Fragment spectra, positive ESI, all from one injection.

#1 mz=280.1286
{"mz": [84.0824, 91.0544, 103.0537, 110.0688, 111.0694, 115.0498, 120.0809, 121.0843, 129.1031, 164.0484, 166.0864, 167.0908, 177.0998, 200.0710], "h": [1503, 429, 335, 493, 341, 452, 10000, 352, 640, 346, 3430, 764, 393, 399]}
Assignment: Ion C13H18N3O4+, likely [M+H]+ of C13H17N3O4; structure open. Retention time: 2.0 min.
Structure candidates for C13H17N3O4 [M+H]+, most likely first: Gly-Gly-Phe, NCC(=O)NCC(=O)NC(Cc1ccccc1)C(=O)O: 17%; NNC(=O)CCC(=O)NC(Cc1ccccc1)C(=O)O (in silico): 4%; asparaginyl-phenylalanine, NC(=O)CC(N)C(=O)NC(Cc1ccccc1)C(=O)O: 3%; NC(=O)NCCC(=O)NC(Cc1ccccc1)C(=O)O (in silico): 3%; not listed: 73%
Peak assignments: 166.0864 C9H12NO2+ (loss of C4H6N2O2); 129.1031 C6H13N2O+ (loss of C7H5NO3); 120.0809 C8H10N+ (loss of C5H8N2O4); 115.0498 C4H7N2O2+ (loss of C9H11NO2); 91.0544 C7H7+ (loss of C6H11N3O4)

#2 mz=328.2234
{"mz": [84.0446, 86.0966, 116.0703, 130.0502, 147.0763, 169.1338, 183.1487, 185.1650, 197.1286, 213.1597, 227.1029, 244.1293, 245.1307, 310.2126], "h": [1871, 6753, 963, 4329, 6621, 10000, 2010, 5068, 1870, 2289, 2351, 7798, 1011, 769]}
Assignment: Ion C16H30N3O4+, likely [M+H]+ of C16H29N3O4; structure open. Retention time: 2.5 min.
Peak assignments: 310.2126 C16H28N3O3+ (loss of H2O); 244.1293 C10H18N3O4+ (loss of C6H12); 227.1029 C10H15N2O4+ (loss of C6H15N); 213.1597 C11H21N2O2+ (loss of C5H9NO2); 197.1286 C10H17N2O2+ (loss of C6H13NO2); 185.1650 C10H21N2O+ (loss of C6H9NO3); 183.1487 C10H19N2O+ (loss of C6H11NO3); 169.1338 C9H17N2O+ (loss of C7H13NO3); 147.0763 C5H11N2O3+ (loss of C11H19NO); 130.0502 C5H8NO3+ (loss of C11H22N2O); 116.0703 C5H10NO2+; 86.0966 C5H12N+; 84.0446 C4H6NO+

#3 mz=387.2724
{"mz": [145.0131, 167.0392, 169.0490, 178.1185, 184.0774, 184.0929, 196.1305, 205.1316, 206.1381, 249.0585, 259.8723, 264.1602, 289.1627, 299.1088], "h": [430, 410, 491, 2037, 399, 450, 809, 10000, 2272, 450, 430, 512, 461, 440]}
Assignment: The ion is C20H36N4NaO2+. Retention time: 3.4 min.
Peak assignments: 289.1627 C13H22N4NaO2+ (loss of C7H14); 205.1316 C10H18N2NaO+ (loss of C10H18N2O); 196.1305 C9H19NNaO2+ (loss of C11H17N3)

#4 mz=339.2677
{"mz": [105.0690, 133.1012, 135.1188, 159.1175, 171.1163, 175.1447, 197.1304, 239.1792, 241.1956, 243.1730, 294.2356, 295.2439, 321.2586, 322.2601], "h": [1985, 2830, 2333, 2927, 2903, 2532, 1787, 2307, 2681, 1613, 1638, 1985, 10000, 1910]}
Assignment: The ion is C24H35O+. Retention time: 5.9 min.
Peak assignments: 321.2586 C24H33+ (loss of H2O); 294.2356 C22H30+•; 243.1730 C17H23O+ (loss of C7H12); 241.1956 C18H25+ (loss of C6H10O); 239.1792 C18H23+ (loss of C6H12O); 171.1163 C13H15+ (loss of C11H20O); 159.1175 C12H15+ (loss of C12H20O); 133.1012 C10H13+; 105.0690 C8H9+

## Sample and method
Organism: Actinomyces viscosus
MS platform: maXis
Medium: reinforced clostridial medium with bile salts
Strain: Actinomyces viscosus C505
Material: bacterial culture
Extract: methanol
Method: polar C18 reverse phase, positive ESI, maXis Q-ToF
Time: 72 h anaerobic incubation
Data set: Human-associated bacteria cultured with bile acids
